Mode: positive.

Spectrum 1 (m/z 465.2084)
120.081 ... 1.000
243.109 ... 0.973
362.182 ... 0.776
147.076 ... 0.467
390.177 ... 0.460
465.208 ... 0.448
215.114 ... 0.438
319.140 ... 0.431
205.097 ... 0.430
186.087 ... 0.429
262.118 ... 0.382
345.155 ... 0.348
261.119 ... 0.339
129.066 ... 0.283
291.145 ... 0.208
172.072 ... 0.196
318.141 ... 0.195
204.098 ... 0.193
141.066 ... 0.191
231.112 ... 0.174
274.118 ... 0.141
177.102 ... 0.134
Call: Likely formula C20H28N6O7 ([M+H]+, ion C20H29N6O7+). Class: Polypeptides. (p = 1.00). Retention 450 s.
Annotated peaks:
- m/z 465.208 C20H29N6O7+ (precursor)
- m/z 390.177 C18H24N5O5+ (loss of C2H5NO2)
- m/z 362.182 C17H24N5O4+
- m/z 345.155 C17H21N4O4+
- m/z 319.140 C15H19N4O4+
- m/z 318.141 C11H20N5O6+
- m/z 291.145 C14H19N4O3+
- m/z 274.118 C14H16N3O3+
- m/z 262.118 C13H16N3O3+
- m/z 261.119 C9H17N4O5+
- m/z 243.109 C9H15N4O4+
- m/z 231.112 C13H15N2O2+
- m/z 215.114 C8H15N4O3+
- m/z 205.097 C11H13N2O2+
- m/z 204.098 C7H14N3O4+
- m/z 186.087 C7H12N3O3+
- m/z 177.102 C10H13N2O+
- m/z 172.072 C6H10N3O3+
- m/z 147.076 C5H11N2O3+
- m/z 141.066 C6H9N2O2+
- m/z 129.066 C5H9N2O2+
- m/z 120.081 C8H10N+
Chance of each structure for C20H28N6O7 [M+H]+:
- 0.19 CC(NC(=O)CNC(=O)CNC(=O)CNC(=O)C(N)Cc1ccccc1)C(=O)NCC(=O)O (in silico)
- 0.81 not listed

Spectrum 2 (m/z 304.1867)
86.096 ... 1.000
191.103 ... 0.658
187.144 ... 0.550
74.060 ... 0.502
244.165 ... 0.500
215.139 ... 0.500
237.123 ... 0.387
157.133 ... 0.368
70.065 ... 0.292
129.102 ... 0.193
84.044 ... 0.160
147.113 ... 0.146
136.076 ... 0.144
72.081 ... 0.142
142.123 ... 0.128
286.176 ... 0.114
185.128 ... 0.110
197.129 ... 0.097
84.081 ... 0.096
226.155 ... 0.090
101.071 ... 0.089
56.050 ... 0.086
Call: Likely formula C13H25N3O5 ([M+H]+, ion C13H26N3O5+). Class: Polypeptides. (p = 0.96). Retention 450 s.
Annotated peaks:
- m/z 286.176 C13H24N3O4+ (loss of H2O)
- m/z 244.165 C11H22N3O3+ (loss of C2H4O2)
- m/z 237.123 C12H17N2O3+ (loss of CH9NO2)
- m/z 226.155 C11H20N3O2+ (loss of C2H6O3)
- m/z 215.139 C10H19N2O3+ (loss of C3H7NO2)
- m/z 197.129 C10H17N2O2+
- m/z 191.103 C7H15N2O4+
- m/z 187.144 C9H19N2O2+
- m/z 185.128 C9H17N2O2+
- m/z 157.133 C8H17N2O+
- m/z 147.113 C6H15N2O2+
- m/z 142.123 C8H16NO+
- m/z 136.076 C8H10NO+
- m/z 129.102 C6H13N2O+
- m/z 101.071 C4H9N2O+
- m/z 86.096 C5H12N+
- m/z 84.081 C5H10N+
- m/z 84.044 C4H6NO+
- m/z 74.060 C3H8NO+
- m/z 72.081 C4H10N+
- m/z 70.065 C4H8N+
- m/z 56.050 C3H6N+
Chance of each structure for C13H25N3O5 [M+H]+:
- 0.45 Ile-Thr-Ala, CCC(C)C(N)C(=O)NC(C(=O)NC(C)C(=O)O)C(C)O
- 0.06 Leu-Thr-Ala, CC(C)CC(N)C(=O)NC(C(=O)NC(C)C(=O)O)C(C)O
- 0.49 not listed

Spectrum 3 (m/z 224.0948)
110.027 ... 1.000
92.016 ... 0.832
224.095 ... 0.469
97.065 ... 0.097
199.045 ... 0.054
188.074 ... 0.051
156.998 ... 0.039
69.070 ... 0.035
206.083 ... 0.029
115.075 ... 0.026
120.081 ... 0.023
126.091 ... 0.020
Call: Level 4: C8H17NO4S | [M+H]+. Retention 452 s.
Annotated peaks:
- m/z 224.095 C8H18NO4S+ (precursor)
- m/z 188.074 C8H14NO2S+ (loss of 2 H2O)
- m/z 110.027 C2H8NO2S+
- m/z 97.065 C6H9O+
- m/z 92.016 C2H6NOS+

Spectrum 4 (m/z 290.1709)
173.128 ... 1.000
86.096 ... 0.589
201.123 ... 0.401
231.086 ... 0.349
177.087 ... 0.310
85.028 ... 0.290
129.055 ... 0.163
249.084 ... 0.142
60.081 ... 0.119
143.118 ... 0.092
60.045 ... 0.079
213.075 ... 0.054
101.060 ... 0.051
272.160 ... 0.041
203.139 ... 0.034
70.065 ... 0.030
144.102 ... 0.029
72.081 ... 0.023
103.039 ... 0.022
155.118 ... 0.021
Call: Likely formula C12H23N3O5 ([M+H]+, ion C12H24N3O5+). (p = 0.87). Retention 452 s.
Annotated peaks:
- m/z 272.160 C12H22N3O4+ (loss of H2O)
- m/z 201.123 C9H17N2O3+ (loss of C3H7NO2)
- m/z 177.087 C6H13N2O4+
- m/z 173.128 C8H17N2O2+
- m/z 143.118 C7H15N2O+
- m/z 129.055 C6H9O3+
- m/z 101.060 C5H9O2+
- m/z 86.096 C5H12N+
- m/z 85.028 C4H5O2+
- m/z 60.081 C3H10N+
- m/z 60.045 C2H6NO+

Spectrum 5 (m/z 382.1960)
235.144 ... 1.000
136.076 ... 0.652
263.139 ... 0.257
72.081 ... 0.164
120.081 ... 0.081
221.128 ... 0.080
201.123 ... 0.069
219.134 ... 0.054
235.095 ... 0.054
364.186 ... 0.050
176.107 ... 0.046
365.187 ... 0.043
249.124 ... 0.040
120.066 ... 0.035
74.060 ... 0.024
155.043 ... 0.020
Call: Likely formula C18H27N3O6 ([M+H]+, ion C18H28N3O6+). Class: Polypeptides. (p = 0.97). Retention 453 s.
Annotated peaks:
- m/z 364.186 C18H26N3O5+ (loss of H2O)
- m/z 263.139 C14H19N2O3+
- m/z 235.144 C13H19N2O2+
- m/z 221.128 C12H17N2O2+
- m/z 219.134 C9H19N2O4+
- m/z 201.123 C9H17N2O3+
- m/z 176.107 C11H14NO+
- m/z 136.076 C8H10NO+
- m/z 120.081 C8H10N+
- m/z 72.081 C4H10N+
Chance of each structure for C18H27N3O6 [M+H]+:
- 0.48 Tyr-Val-Thr, CC(C)C(NC(=O)C(N)Cc1ccc(O)cc1)C(=O)NC(C(=O)O)C(C)O
- 0.52 not listed

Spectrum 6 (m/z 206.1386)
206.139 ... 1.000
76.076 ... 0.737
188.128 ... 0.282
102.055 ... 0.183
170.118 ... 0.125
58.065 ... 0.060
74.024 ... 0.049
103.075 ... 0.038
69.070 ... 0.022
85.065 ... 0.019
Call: Dexpanthenol, C9H19NO4, [M+H]+, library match (level 2). SMILES CC(C)(CO)C(O)C(=O)NCCCO. Class: Lipids and lipid-like molecules / Fatty Acyls. Retention 454 s.
Annotated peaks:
- m/z 206.139 C9H20NO4+ (precursor)
- m/z 188.128 C9H18NO3+ (loss of H2O)
- m/z 170.118 C9H16NO2+ (loss of 2 H2O)
- m/z 103.075 C5H11O2+ (piece *C(O)C(C)(C)CO)
- m/z 102.055 C4H8NO2+ (piece *C(=O)NCCCO)
- m/z 85.065 C5H9O+
- m/z 76.076 C3H10NO+
- m/z 74.024 C2H4NO2+
- m/z 69.070 C5H9+
- m/z 58.065 C3H8N+

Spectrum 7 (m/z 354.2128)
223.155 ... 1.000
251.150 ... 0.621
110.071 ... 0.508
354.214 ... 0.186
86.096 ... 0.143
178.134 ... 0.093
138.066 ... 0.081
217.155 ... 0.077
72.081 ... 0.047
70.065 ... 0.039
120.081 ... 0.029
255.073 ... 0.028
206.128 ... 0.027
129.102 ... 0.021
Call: Likely formula C16H27N5O4 ([M+H]+, ion C16H28N5O4+). (p = 0.98). Retention 456 s.
Annotated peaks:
- m/z 354.214 C16H28N5O4+ (precursor)
- m/z 251.150 C12H19N4O2+
- m/z 223.155 C11H19N4O+
- m/z 217.155 C10H21N2O3+
- m/z 178.134 C10H16N3+
- m/z 138.066 C6H8N3O+
- m/z 110.071 C5H8N3+
- m/z 86.096 C5H12N+
- m/z 72.081 C4H10N+

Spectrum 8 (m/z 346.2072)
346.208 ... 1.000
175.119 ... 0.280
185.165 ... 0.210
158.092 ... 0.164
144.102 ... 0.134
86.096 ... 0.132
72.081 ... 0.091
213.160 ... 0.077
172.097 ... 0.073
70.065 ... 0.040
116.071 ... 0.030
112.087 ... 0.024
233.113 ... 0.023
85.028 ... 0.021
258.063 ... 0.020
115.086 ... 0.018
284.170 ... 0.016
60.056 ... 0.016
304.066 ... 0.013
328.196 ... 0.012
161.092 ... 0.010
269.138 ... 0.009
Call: Likely formula C14H27N5O5 ([M+H]+, ion C14H28N5O5+). (p = 0.91). Retention 456 s.
Annotated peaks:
- m/z 346.208 C14H28N5O5+ (precursor)
- m/z 233.113 C9H17N2O5+
- m/z 213.160 C11H21N2O2+
- m/z 185.165 C10H21N2O+
- m/z 175.119 C6H15N4O2+
- m/z 172.097 C8H14NO3+
- m/z 158.092 C6H12N3O2+
- m/z 144.102 C7H14NO2+
- m/z 116.071 C5H10NO2+
- m/z 115.086 C5H11N2O+
- m/z 112.087 C5H10N3+
- m/z 86.096 C5H12N+
- m/z 85.028 C4H5O2+
- m/z 72.081 C4H10N+
- m/z 70.065 C4H8N+

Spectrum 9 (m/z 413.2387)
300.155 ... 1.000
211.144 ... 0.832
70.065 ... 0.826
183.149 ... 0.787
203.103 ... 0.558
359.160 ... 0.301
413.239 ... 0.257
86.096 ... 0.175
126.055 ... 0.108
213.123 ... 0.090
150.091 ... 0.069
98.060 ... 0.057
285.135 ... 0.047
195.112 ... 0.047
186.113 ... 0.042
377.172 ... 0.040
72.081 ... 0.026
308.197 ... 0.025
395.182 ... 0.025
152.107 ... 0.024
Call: Likely formula C19H32N4O6 ([M+H]+, ion C19H33N4O6+). Class: Polypeptides. (p = 0.99). Retention 457 s.
Annotated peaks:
- m/z 413.239 C19H33N4O6+ (precursor)
- m/z 300.155 C13H22N3O5+
- m/z 213.123 C10H17N2O3+
- m/z 211.144 C11H19N2O2+
- m/z 203.103 C8H15N2O4+
- m/z 195.112 C10H15N2O2+
- m/z 186.113 C9H16NO3+
- m/z 183.149 C10H19N2O+
- m/z 150.091 C9H12NO+
- m/z 126.055 C6H8NO2+
- m/z 98.060 C5H8NO+
- m/z 86.096 C5H12N+
- m/z 70.065 C4H8N+

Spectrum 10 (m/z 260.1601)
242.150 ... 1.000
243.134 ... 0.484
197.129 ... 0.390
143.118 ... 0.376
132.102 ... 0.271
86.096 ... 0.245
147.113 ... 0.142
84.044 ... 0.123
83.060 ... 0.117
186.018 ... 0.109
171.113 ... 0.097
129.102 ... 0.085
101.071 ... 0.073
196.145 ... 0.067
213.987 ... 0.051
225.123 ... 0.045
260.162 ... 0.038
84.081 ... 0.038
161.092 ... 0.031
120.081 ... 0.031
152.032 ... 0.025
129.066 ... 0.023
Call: Likely formula C11H21N3O4 ([M+H]+, ion C11H22N3O4+). Class: Carboxylic acids and derivatives. (p = 0.96). Retention 457 s.
Annotated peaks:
- m/z 260.162 C11H22N3O4+ (precursor)
- m/z 243.134 C11H19N2O4+ (loss of NH3)
- m/z 242.150 C11H20N3O3+ (loss of H2O)
- m/z 225.123 C11H17N2O3+ (loss of H2O + NH3)
- m/z 197.129 C10H17N2O2+ (loss of CH5NO2)
- m/z 196.145 C10H18N3O+ (loss of CH2O2 + H2O)
- m/z 171.113 C8H15N2O2+ (loss of C3H7NO2)
- m/z 147.113 C6H15N2O2+
- m/z 143.118 C7H15N2O+
- m/z 132.102 C6H14NO2+
- m/z 129.102 C6H13N2O+
- m/z 101.071 C4H9N2O+
- m/z 86.096 C5H12N+
- m/z 84.044 C4H6NO+
- m/z 83.060 C4H7N2+
Chance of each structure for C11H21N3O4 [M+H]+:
- 0.10 Gln-Ile, CCC(C)C(NC(=O)C(N)CCC(N)=O)C(=O)O
- 0.06 Gln-Leu, CC(C)CC(NC(=O)C(N)CCC(N)=O)C(=O)O
- 0.84 not listed

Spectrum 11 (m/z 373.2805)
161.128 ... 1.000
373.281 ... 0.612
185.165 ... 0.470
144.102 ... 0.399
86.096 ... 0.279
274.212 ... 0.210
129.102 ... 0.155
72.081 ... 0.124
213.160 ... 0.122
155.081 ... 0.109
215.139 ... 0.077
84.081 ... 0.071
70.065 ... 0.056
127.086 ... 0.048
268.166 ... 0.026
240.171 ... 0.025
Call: Likely formula C18H36N4O4 ([M+H]+, ion C18H37N4O4+). Class: Polypeptides. (p = 0.96). Retention 457 s.
Annotated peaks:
- m/z 373.281 C18H37N4O4+ (precursor)
- m/z 274.212 C13H28N3O3+ (loss of C5H9NO)
- m/z 215.139 C10H19N2O3+
- m/z 213.160 C11H21N2O2+
- m/z 185.165 C10H21N2O+
- m/z 161.128 C7H17N2O2+
- m/z 155.081 C7H11N2O2+
- m/z 144.102 C7H14NO2+
- m/z 129.102 C6H13N2O+
- m/z 127.086 C6H11N2O+
- m/z 86.096 C5H12N+
- m/z 84.081 C5H10N+
- m/z 72.081 C4H10N+
- m/z 70.065 C4H8N+

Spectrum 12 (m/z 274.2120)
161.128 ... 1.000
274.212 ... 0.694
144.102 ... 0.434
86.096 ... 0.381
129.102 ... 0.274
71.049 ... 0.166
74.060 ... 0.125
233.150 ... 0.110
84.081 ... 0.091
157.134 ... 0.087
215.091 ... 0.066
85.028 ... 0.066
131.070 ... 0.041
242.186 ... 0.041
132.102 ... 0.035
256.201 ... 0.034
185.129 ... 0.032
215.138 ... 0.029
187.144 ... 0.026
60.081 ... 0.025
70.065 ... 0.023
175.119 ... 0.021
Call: Ion formula C13H28N3O3+; adduct and structure open. Class: Carboxylic acids and derivatives. (p = 1.00) Co-elutes with scan 11, which gives this ion as a fragment: possibly formed in the source. Retention 458 s.
Annotated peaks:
- m/z 274.212 C13H28N3O3+ (precursor)
- m/z 242.186 C12H24N3O2+ (loss of CH4O)
- m/z 161.128 C7H17N2O2+
- m/z 157.134 C8H17N2O+
- m/z 144.102 C7H14NO2+
- m/z 131.070 C6H11O3+
- m/z 129.102 C6H13N2O+
- m/z 86.096 C5H12N+
- m/z 85.028 C4H5O2+
- m/z 84.081 C5H10N+
- m/z 74.060 C3H8NO+
- m/z 71.049 C4H7O+

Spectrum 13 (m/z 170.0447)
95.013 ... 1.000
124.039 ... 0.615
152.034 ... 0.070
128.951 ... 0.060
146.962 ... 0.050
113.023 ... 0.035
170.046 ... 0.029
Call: [M+H]+ of C7H7NO4: N-(2-furoyl)glycine, O=C(O)CNC(=O)c1ccco1. Class: Carboxylic acids and derivatives. (p = 0.95). Retention 458 s.
Annotated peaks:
- m/z 170.046 C7H8NO4+ (precursor)
- m/z 152.034 C7H6NO3+ (loss of H2O)
- m/z 124.039 C6H6NO2+ (loss of CH2O2)
- m/z 95.013 C5H3O2+ (piece *C(=O)c1ccco1)
Chance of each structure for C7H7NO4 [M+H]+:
- 0.95 N-(2-furoyl)glycine, O=C(O)CNC(=O)c1ccco1
- 0.05 not listed

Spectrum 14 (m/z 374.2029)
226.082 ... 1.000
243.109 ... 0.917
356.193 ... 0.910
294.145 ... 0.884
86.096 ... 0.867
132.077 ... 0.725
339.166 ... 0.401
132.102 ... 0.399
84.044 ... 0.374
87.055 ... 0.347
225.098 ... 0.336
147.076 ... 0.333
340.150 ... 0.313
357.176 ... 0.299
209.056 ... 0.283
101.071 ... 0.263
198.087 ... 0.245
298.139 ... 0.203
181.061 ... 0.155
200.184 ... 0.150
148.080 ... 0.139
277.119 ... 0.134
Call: Likely formula C15H27N5O6 ([M+H]+, ion C15H28N5O6+). Class: Polypeptides. (p = 0.98). Retention 460 s.
Annotated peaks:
- m/z 357.176 C15H25N4O6+ (loss of NH3)
- m/z 356.193 C15H26N5O5+ (loss of H2O)
- m/z 339.166 C15H23N4O5+ (loss of H2O + NH3)
- m/z 298.139 C13H20N3O5+ (loss of C2H8N2O)
- m/z 294.145 C14H20N3O4+ (loss of CH8N2O2)
- m/z 277.119 C14H17N2O4+ (loss of CH11N3O2)
- m/z 243.109 C9H15N4O4+
- m/z 226.082 C9H12N3O4+
- m/z 225.098 C9H13N4O3+
- m/z 198.087 C8H12N3O3+
- m/z 181.061 C8H9N2O3+
- m/z 147.076 C5H11N2O3+
- m/z 132.102 C6H14NO2+
- m/z 132.077 C4H10N3O2+
- m/z 101.071 C4H9N2O+
- m/z 87.055 C3H7N2O+
- m/z 86.096 C5H12N+
- m/z 84.044 C4H6NO+

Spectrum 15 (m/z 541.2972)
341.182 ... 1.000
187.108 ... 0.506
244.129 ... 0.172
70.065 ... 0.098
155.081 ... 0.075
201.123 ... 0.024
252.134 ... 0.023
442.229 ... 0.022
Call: Likely formula C24H40N6O8 ([M+H]+, ion C24H41N6O8+). Class: Polypeptides. (p = 0.99). Retention 461 s.
Annotated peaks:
- m/z 341.182 C15H25N4O5+
- m/z 244.129 C10H18N3O4+
- m/z 187.108 C8H15N2O3+
- m/z 155.081 C7H11N2O2+
- m/z 70.065 C4H8N+

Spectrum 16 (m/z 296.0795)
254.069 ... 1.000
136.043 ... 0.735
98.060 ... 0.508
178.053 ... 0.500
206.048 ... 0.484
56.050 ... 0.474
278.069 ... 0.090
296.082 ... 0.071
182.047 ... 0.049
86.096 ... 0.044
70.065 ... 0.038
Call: Tentative composition C10H18NO7S+. (p = 0.51). Retention 462 s.
Annotated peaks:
- m/z 296.082 C10H18NO7S+ (precursor)
- m/z 278.069 C10H16NO6S+ (loss of H2O)
- m/z 254.069 C8H16NO6S+ (loss of C2H2O)
- m/z 206.048 C7H12NO4S+ (loss of C3H6O3)
- m/z 182.047 C5H12NO4S+
- m/z 178.053 C6H12NO3S+
- m/z 136.043 C4H10NO2S+
- m/z 98.060 C5H8NO+
- m/z 86.096 C5H12N+
- m/z 56.050 C3H6N+

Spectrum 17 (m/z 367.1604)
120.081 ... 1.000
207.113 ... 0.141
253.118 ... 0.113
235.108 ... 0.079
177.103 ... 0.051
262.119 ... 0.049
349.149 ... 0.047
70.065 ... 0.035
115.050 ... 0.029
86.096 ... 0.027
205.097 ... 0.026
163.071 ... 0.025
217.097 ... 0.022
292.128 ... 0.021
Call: Likely formula C16H22N4O6 ([M+H]+, ion C16H23N4O6+). Class: Polypeptides. (p = 0.99). Retention 462 s.
Annotated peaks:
- m/z 349.149 C16H21N4O5+ (loss of H2O)
- m/z 262.119 C13H16N3O3+
- m/z 253.118 C12H17N2O4+
- m/z 235.108 C12H15N2O3+
- m/z 207.113 C11H15N2O2+
- m/z 177.103 C10H13N2O+
- m/z 120.081 C8H10N+
Chance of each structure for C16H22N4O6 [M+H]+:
- 0.23 NCC(=O)NCC(=O)NC(Cc1ccccc1)C(=O)NC(CO)C(=O)O (in silico)
- 0.77 not listed

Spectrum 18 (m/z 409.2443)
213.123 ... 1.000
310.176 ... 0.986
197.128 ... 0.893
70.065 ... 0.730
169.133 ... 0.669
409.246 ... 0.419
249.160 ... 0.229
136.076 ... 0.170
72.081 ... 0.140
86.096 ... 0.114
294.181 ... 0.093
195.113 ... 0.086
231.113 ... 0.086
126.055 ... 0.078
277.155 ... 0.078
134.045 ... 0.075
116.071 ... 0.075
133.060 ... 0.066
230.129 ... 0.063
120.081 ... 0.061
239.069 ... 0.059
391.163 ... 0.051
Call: Likely formula C20H32N4O5 ([M+H]+, ion C20H33N4O5+). Class: Polypeptides. (p = 0.96). Retention 463 s.
Annotated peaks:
- m/z 409.246 C20H33N4O5+ (precursor)
- m/z 310.176 C15H24N3O4+ (loss of C5H9NO)
- m/z 294.181 C15H24N3O3+
- m/z 277.155 C15H21N2O3+
- m/z 249.160 C14H21N2O2+
- m/z 231.113 C13H15N2O2+
- m/z 230.129 C13H16N3O+
- m/z 213.123 C10H17N2O3+
- m/z 197.128 C10H17N2O2+
- m/z 195.113 C10H15N2O2+
- m/z 169.133 C9H17N2O+
- m/z 136.076 C8H10NO+
- m/z 134.045 C4H8NO4+
- m/z 133.060 C4H9N2O3+
- m/z 126.055 C6H8NO2+
- m/z 120.081 C8H10N+
- m/z 116.071 C5H10NO2+
- m/z 86.096 C5H12N+
- m/z 72.081 C4H10N+
- m/z 70.065 C4H8N+
Chance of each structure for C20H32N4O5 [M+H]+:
- 0.22 CC(C)C(N)C(=O)N1CCCC1C(=O)N1CCCC1C(=O)N1CCCC1C(=O)O (in silico)
- 0.78 not listed

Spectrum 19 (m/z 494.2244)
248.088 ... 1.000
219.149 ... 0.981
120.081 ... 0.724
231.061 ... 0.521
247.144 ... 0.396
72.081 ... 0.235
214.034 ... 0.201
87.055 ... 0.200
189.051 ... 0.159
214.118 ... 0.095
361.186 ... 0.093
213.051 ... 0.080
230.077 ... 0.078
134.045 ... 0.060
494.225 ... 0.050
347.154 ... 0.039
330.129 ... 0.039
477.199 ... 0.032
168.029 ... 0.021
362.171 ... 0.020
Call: Likely formula C22H31N5O8 ([M+H]+, ion C22H32N5O8+). Class: Polypeptides. (p = 0.91). Retention 464 s.
Annotated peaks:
- m/z 494.225 C22H32N5O8+ (precursor)
- m/z 248.088 C8H14N3O6+
- m/z 247.144 C14H19N2O2+
- m/z 231.061 C8H11N2O6+
- m/z 230.077 C8H12N3O5+
- m/z 219.149 C13H19N2O+
- m/z 214.118 C9H16N3O3+
- m/z 214.034 C8H8NO6+
- m/z 213.051 C8H9N2O5+
- m/z 189.051 C6H9N2O5+
- m/z 134.045 C4H8NO4+
- m/z 120.081 C8H10N+
- m/z 87.055 C3H7N2O+
- m/z 72.081 C4H10N+
Chance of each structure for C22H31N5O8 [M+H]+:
- 0.18 CC(C)C(NC(=O)C(N)Cc1ccccc1)C(=O)NC(CC(N)=O)C(=O)NC(CC(=O)O)C(=O)O (in silico)
- 0.82 not listed

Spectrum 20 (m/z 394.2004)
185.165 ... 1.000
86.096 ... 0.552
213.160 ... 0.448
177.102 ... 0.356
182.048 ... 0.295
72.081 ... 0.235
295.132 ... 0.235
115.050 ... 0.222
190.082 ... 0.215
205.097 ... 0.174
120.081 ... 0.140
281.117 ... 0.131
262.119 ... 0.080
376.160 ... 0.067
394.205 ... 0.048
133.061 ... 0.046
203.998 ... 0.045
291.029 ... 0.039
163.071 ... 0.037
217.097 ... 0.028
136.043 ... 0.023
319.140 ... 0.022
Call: Likely formula C16H31N3O6S ([M+H]+, ion C16H32N3O6S+). Class: Polypeptides. (p = 0.98). Retention 464 s.
Annotated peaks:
- m/z 394.205 C16H32N3O6S+ (precursor)
- m/z 295.132 C11H23N2O5S+ (loss of C5H9NO)
- m/z 281.117 C10H21N2O5S+
- m/z 262.119 C13H16N3O3+
- m/z 213.160 C11H21N2O2+
- m/z 205.097 C11H13N2O2+
- m/z 190.082 C6H12N3O4+
- m/z 185.165 C10H21N2O+
- m/z 182.048 C5H12NO4S+
- m/z 177.102 C10H13N2O+
- m/z 133.061 C4H9N2O3+
- m/z 120.081 C8H10N+
- m/z 115.050 C4H7N2O2+
- m/z 86.096 C5H12N+
- m/z 72.081 C4H10N+

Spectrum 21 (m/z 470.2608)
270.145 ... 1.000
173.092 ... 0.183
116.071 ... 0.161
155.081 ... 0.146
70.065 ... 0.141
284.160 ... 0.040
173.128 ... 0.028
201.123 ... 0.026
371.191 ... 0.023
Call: Likely formula C21H35N5O7 ([M+H]+, ion C21H36N5O7+). Class: Polypeptides. (p = 0.99). Retention 464 s.
Annotated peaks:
- m/z 284.160 C13H22N3O4+
- m/z 270.145 C12H20N3O4+
- m/z 173.092 C7H13N2O3+
- m/z 155.081 C7H11N2O2+
- m/z 116.071 C5H10NO2+
- m/z 70.065 C4H8N+
Chance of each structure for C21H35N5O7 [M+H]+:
- 0.12 CC(C)C(N)C(=O)NC(C(=O)N1CCCC1C(=O)NCC(=O)N1CCCC1C(=O)O)C(C)O (in silico)
- 0.03 CCC(C)C(NC(=O)C(N)CO)C(=O)N1CCCC1C(=O)NCC(=O)N1CCCC1C(=O)O (in silico)
- 0.85 not listed

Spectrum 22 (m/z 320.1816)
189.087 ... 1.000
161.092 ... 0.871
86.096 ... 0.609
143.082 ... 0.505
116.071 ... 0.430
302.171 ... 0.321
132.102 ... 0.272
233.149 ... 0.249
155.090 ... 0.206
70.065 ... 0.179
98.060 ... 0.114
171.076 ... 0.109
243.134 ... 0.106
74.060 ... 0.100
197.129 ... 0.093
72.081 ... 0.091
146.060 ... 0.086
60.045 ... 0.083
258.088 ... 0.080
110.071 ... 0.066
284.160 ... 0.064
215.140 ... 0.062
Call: Likely formula C13H25N3O6 ([M+H]+, ion C13H26N3O6+). Class: Carboxylic acids and derivatives. (p = 0.98). Retention 465 s.
Annotated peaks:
- m/z 302.171 C13H24N3O5+ (loss of H2O)
- m/z 284.160 C13H22N3O4+ (loss of 2 H2O)
- m/z 243.134 C11H19N2O4+ (loss of C2H7NO2)
- m/z 233.149 C10H21N2O4+ (loss of C3H5NO2)
- m/z 215.140 C10H19N2O3+
- m/z 197.129 C10H17N2O2+
- m/z 189.087 C7H13N2O4+
- m/z 171.076 C7H11N2O3+
- m/z 161.092 C6H13N2O3+
- m/z 146.060 C9H8NO+
- m/z 143.082 C6H11N2O2+
- m/z 132.102 C6H14NO2+
- m/z 116.071 C5H10NO2+
- m/z 110.071 C5H8N3+
- m/z 98.060 C5H8NO+
- m/z 86.096 C5H12N+
- m/z 74.060 C3H8NO+
- m/z 72.081 C4H10N+
- m/z 70.065 C4H8N+
- m/z 60.045 C2H6NO+

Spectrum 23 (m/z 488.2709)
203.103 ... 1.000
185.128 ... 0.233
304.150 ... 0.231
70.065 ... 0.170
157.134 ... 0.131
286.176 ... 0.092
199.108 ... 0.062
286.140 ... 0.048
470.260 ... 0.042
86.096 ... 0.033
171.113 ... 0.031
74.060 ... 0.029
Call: Likely formula C21H37N5O8 ([M+H]+, ion C21H38N5O8+). Class: Polypeptides. (p = 1.00). Retention 467 s.
Annotated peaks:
- m/z 470.260 C21H36N5O7+ (loss of H2O)
- m/z 304.150 C12H22N3O6+
- m/z 286.176 C13H24N3O4+
- m/z 286.140 C12H20N3O5+
- m/z 203.103 C8H15N2O4+
- m/z 199.108 C9H15N2O3+
- m/z 185.128 C9H17N2O2+
- m/z 157.134 C8H17N2O+
- m/z 70.065 C4H8N+

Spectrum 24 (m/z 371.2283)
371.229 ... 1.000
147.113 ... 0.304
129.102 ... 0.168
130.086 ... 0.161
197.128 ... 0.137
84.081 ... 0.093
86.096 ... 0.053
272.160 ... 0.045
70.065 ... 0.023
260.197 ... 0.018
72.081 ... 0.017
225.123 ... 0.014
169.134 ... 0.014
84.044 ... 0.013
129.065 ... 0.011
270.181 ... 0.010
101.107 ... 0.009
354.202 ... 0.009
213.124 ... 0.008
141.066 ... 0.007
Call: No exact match. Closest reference: PyroGlu-Pro-Lys, NCCCCC(NC(=O)C1CCCN1C(=O)C1CCC(=O)N1)C(=O)O ([M+H]+ 355.1976), shifted by +16.0313 (+CH4). (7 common, 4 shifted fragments) Formula C17H30N4O5, [M+H]+. Treat the relationship as a lead only. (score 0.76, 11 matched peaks). Retention 468 s.
Annotated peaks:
- m/z 371.229 C17H31N4O5+ (precursor)
- m/z 260.197 C12H26N3O3+
- m/z 225.123 C11H17N2O3+
- m/z 213.124 C10H17N2O3+
- m/z 197.128 C10H17N2O2+
- m/z 147.113 C6H15N2O2+
- m/z 130.086 C6H12NO2+
- m/z 129.102 C6H13N2O+
- m/z 101.107 C5H13N2+
- m/z 86.096 C5H12N+
- m/z 84.081 C5H10N+
- m/z 84.044 C4H6NO+
- m/z 70.065 C4H8N+

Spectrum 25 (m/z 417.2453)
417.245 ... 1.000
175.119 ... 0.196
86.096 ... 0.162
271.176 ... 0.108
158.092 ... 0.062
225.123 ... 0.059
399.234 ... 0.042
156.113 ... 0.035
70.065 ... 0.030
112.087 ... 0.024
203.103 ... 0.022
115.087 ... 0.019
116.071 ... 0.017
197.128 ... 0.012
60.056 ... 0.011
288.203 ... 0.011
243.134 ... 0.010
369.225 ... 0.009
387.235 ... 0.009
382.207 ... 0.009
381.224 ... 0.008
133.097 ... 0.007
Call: Level 3: related to the [M+H]+ ion of isoleucylarginine, CCC(C)C(N)C(=O)NC(CCCN=C(N)N)C(=O)O, with +C5H7NO3 (+129.0426 Da). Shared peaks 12, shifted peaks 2. So [M+H]+ of C17H32N6O6. The scaffold is a hypothesis. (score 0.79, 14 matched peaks). Retention 469 s.
Annotated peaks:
- m/z 417.245 C17H33N6O6+ (precursor)
- m/z 399.234 C17H31N6O5+ (loss of H2O)
- m/z 382.207 C17H28N5O5+ (loss of H2O + NH3)
- m/z 271.176 C12H23N4O3+
- m/z 175.119 C6H15N4O2+
- m/z 158.092 C6H12N3O2+
- m/z 156.113 C7H14N3O+
- m/z 133.097 C5H13N2O2+
- m/z 116.071 C5H10NO2+
- m/z 115.087 C5H11N2O+
- m/z 112.087 C5H10N3+
- m/z 86.096 C5H12N+
- m/z 70.065 C4H8N+

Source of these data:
Sample origin: Homo sapiens
Preparation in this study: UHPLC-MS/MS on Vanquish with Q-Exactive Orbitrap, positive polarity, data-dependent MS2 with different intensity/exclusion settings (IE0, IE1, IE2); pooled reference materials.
This injection: method: LC-MS/MS positive, data-dependent MS2 setting IE0; material: vaginal fluid
Dataset: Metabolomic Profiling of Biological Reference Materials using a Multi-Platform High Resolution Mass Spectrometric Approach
